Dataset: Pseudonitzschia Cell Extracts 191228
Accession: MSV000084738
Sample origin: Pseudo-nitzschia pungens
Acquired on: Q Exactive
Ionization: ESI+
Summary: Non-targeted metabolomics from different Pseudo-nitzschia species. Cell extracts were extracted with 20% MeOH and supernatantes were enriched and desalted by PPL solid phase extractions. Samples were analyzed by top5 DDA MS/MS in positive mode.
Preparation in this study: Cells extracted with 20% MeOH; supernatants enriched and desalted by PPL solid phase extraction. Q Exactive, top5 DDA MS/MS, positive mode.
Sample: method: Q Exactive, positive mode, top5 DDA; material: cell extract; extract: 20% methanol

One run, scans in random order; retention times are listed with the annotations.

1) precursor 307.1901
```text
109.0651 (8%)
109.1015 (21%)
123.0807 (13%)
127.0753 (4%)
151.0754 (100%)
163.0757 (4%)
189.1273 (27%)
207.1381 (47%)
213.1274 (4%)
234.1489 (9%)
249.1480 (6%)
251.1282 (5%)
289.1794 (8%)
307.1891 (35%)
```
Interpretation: Composition C18H27O4+; not identified further. RT 7.1 min.

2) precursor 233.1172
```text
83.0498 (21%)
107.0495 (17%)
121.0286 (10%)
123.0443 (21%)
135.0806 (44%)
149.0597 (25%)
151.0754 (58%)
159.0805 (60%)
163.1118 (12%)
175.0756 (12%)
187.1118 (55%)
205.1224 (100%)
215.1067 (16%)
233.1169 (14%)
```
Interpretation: Composition C14H17O3+; not identified further. RT 7.4 min.

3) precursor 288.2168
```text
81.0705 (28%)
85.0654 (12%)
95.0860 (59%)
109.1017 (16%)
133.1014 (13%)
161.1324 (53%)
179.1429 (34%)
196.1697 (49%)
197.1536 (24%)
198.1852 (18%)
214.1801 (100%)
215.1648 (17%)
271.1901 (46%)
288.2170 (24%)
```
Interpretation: Composition C15H30NO4+; not identified further. RT 7.0 min.

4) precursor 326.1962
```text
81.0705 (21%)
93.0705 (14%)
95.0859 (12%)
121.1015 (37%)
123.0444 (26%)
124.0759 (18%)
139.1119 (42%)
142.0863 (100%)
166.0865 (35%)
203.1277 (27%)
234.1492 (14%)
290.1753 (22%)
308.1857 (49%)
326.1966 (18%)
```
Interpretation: Composition C17H28NO5+; not identified further. RT 7.5 min.

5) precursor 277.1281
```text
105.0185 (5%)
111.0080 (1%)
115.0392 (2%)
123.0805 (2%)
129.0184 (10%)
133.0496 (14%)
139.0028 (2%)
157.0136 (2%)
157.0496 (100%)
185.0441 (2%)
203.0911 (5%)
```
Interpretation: Triethyl citrate, C12H20O7, [M+H]+, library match (level 2). SMILES CCOC(=O)CC(O)(CC(=O)OCC)C(=O)OCC. RT 6.8 min.

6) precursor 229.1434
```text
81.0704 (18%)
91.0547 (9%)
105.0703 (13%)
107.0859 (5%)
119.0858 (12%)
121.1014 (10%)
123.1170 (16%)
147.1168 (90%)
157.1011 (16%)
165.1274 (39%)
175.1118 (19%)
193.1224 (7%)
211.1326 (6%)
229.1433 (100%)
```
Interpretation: C12H20O4, [M+H]+: FA 12:2;O2 or an isomer (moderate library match). The places of the oxygens and of any double bond are not determined. RT 6.9 min.

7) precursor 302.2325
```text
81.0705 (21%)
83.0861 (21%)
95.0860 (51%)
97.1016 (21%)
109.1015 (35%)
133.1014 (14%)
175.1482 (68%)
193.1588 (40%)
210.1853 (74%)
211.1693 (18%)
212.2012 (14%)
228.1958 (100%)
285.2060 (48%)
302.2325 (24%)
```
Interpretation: Composition C16H32NO4+; not identified further. RT 7.4 min.

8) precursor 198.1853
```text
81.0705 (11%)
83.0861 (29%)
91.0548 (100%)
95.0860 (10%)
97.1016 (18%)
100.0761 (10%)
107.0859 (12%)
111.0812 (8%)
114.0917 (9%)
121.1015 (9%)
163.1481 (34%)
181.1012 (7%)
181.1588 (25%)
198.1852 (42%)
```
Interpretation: Composition C12H24NO+; not identified further. RT 6.8 min.

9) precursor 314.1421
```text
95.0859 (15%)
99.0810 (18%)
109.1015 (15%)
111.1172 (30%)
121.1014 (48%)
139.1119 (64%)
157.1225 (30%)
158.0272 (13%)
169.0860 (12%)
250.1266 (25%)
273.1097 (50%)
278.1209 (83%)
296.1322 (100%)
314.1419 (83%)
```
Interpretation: Best ion formula, uncertain: C15H24NO4S+. RT 7.5 min.

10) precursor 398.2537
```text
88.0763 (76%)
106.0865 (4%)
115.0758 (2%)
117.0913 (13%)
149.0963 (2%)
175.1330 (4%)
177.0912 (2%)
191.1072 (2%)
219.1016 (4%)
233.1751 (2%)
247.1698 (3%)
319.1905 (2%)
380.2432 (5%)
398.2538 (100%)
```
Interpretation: Best ion formula, uncertain: C21H36NO6+. RT 7.3 min.

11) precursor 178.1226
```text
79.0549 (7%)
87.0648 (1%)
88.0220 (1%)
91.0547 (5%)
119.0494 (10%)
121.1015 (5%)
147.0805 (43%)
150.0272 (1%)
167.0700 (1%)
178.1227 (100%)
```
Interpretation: Composition C11H16NO+; not identified further. RT 7.4 min.

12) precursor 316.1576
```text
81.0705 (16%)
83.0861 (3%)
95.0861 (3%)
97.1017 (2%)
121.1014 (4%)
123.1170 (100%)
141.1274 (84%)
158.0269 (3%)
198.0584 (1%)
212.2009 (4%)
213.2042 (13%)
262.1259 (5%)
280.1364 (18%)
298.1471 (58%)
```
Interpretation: Ion C15H26NO4S+, likely [M+H]+ of C15H25NO4S; structure open. RT 7.1 min.

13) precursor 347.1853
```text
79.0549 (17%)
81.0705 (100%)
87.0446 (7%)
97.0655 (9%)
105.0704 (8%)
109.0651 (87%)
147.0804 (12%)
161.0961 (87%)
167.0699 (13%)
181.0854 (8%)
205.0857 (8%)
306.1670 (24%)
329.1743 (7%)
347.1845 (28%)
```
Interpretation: Composition C20H27O5+; not identified further. RT 6.8 min.

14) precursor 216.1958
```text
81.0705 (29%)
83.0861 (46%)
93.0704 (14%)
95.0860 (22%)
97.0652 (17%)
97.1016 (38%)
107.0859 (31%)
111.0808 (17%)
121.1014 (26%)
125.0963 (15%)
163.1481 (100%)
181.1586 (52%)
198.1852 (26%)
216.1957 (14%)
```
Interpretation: Composition C12H26NO2+; not identified further. RT 6.8 min.

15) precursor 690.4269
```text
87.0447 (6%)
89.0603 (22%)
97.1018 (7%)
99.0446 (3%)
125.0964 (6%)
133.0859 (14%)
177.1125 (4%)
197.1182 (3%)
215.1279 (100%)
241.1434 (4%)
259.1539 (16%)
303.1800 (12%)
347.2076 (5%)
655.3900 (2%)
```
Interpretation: Ion C31H64NO15+, likely [M+NH4]+ of C31H60O15; structure open. RT 6.9 min.
Possible structures for C31H60O15 [M+NH4]+ (probability): 0.20 O=C(O)CCCCCCCC(=O)OCCOCCOCCOCCOCCOCCOCCOCCOCCOCCOCCO (in silico) | 0.80 not listed

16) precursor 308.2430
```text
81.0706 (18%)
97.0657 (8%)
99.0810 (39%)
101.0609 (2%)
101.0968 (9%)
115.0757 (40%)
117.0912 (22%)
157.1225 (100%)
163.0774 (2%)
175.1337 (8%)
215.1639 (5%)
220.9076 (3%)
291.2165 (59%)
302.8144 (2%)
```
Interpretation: Ion C15H34NO5+, likely [M+NH4]+ of C15H30O5; structure open. RT 7.3 min.

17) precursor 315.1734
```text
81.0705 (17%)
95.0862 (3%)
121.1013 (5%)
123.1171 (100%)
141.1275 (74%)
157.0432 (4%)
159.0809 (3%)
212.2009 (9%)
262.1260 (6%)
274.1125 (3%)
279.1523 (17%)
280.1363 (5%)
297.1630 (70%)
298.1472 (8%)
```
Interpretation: Ion C15H27N2O3S+, likely [M+H]+ of C15H26N2O3S; structure open. RT 7.2 min.

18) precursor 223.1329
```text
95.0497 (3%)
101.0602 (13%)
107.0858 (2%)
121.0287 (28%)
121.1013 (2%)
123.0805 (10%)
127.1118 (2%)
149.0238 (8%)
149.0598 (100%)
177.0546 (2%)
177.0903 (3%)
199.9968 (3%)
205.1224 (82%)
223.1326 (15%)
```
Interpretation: Composition C13H19O3+; not identified further. RT 7.5 min.

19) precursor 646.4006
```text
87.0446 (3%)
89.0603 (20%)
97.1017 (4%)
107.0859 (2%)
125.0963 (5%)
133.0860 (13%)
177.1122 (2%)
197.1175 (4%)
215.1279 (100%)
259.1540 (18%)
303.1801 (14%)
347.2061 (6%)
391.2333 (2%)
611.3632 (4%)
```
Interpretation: Ion C29H60NO14+, likely [M+NH4]+ of C29H56O14; structure open. RT 6.8 min.
Possible structures for C29H56O14 [M+NH4]+ (probability): 0.16 O=C(O)CCCCCCCC(=O)OCCOCCOCCOCCOCCOCCOCCOCCOCCOCCO (in silico) | 0.84 not listed

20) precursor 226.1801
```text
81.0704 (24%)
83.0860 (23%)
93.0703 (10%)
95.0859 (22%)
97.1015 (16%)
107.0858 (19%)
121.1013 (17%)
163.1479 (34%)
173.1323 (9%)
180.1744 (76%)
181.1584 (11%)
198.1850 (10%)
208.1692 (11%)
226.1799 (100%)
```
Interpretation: Composition C13H24NO2+; not identified further. RT 7.4 min.
Possible structures (probability): 0.09 13-amino-13-oxotridecanoic acid, NC(=O)CCCCCCCCCCCC(=O)O as [M+H-H2O]+ (in silico) | 0.03 azacyclotetradecane-2,14-dione, O=C1CCCCCCCCCCCC(=O)N1 as [M+H]+ | 0.03 12-(methylamino)-12-oxododecanoic acid, CNC(=O)CCCCCCCCCCC(=O)O as [M+H-H2O]+ | 0.85 not listed

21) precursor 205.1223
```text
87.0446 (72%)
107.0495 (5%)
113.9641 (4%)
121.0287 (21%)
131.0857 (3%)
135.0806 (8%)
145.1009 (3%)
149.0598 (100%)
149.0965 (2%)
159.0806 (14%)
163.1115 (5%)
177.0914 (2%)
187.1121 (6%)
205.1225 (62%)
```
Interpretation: Composition C13H17O2+; not identified further. RT 7.3 min.

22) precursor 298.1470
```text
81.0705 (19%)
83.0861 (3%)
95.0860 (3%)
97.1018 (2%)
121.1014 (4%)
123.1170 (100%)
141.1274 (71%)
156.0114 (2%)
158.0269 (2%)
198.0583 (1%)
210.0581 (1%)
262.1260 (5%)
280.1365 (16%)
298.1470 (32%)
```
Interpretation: Best ion formula, uncertain: C15H24NO3S+. RT 7.1 min.

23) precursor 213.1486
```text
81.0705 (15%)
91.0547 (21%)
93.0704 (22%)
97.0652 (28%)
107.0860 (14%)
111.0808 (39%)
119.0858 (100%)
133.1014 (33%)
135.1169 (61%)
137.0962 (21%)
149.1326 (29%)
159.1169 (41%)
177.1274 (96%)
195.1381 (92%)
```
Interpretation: Ion C12H21O3+, likely [M+H]+ of C12H20O3; structure open. RT 7.2 min.

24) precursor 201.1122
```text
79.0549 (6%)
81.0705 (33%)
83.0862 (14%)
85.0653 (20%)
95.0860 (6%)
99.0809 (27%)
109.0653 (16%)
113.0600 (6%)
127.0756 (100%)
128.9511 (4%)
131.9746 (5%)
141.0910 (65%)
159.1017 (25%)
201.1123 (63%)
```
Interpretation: Composition C10H17O4+; not identified further. RT 7.0 min.

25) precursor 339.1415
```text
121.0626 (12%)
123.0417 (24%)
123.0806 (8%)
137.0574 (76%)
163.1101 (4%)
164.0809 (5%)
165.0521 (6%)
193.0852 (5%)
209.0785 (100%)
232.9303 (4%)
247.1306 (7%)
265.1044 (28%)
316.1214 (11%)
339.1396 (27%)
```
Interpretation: Ion C15H24NaO7+, likely [M+Na]+ of C15H24O7; structure open. RT 7.0 min.

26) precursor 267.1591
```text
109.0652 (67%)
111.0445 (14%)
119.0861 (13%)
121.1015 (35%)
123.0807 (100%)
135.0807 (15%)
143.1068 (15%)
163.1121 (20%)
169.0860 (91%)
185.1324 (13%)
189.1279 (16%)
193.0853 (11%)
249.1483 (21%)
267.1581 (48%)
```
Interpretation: Composition C15H23O4+; not identified further. RT 7.0 min.

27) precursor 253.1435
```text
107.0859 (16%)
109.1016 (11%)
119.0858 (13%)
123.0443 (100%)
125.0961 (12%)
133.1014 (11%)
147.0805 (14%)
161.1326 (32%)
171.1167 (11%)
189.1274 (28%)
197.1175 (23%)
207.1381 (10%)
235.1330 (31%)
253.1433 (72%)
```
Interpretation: Ion C14H21O4+, likely [M+H]+ of C14H20O4; structure open. RT 6.9 min.

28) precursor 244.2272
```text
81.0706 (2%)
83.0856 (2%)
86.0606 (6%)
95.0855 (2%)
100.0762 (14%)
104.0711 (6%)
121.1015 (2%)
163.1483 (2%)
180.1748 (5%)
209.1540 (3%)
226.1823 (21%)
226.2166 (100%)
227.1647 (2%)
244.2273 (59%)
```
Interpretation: Ion C14H30NO2+, likely [M+H]+ of C14H29NO2; structure open. RT 7.6 min.

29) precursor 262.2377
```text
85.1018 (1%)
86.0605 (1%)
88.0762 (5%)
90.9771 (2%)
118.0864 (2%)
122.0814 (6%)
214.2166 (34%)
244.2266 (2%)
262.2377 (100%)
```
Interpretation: Composition C14H32NO3+; not identified further. RT 7.5 min.

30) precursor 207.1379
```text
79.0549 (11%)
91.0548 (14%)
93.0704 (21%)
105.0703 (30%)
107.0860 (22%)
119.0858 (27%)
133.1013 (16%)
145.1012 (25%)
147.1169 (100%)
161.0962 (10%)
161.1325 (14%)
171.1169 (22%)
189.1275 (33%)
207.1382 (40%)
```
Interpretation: Ion C13H19O2+, likely [M+H]+ of C13H18O2; structure open. RT 7.4 min.
Possible structures for C13H18O2 [M+H]+ (probability): 0.05 CC1=CCC2(O1)C(C)=CC(=O)CC2(C)C | 0.05 4-Oxo-b-ionone, CC(=O)C=CC1=C(C)C(=O)CCC1(C)C | 0.05 3,5,5-trimethyl-4-[(E)-3-oxobut-1-enyl]cyclohex-2-en-1-one, CC(=O)C=CC1C(C)=CC(=O)CC1(C)C | 0.03 C=C1C=CCC(C)(C)C1(O)C=CC(C)=O | 0.82 not listed
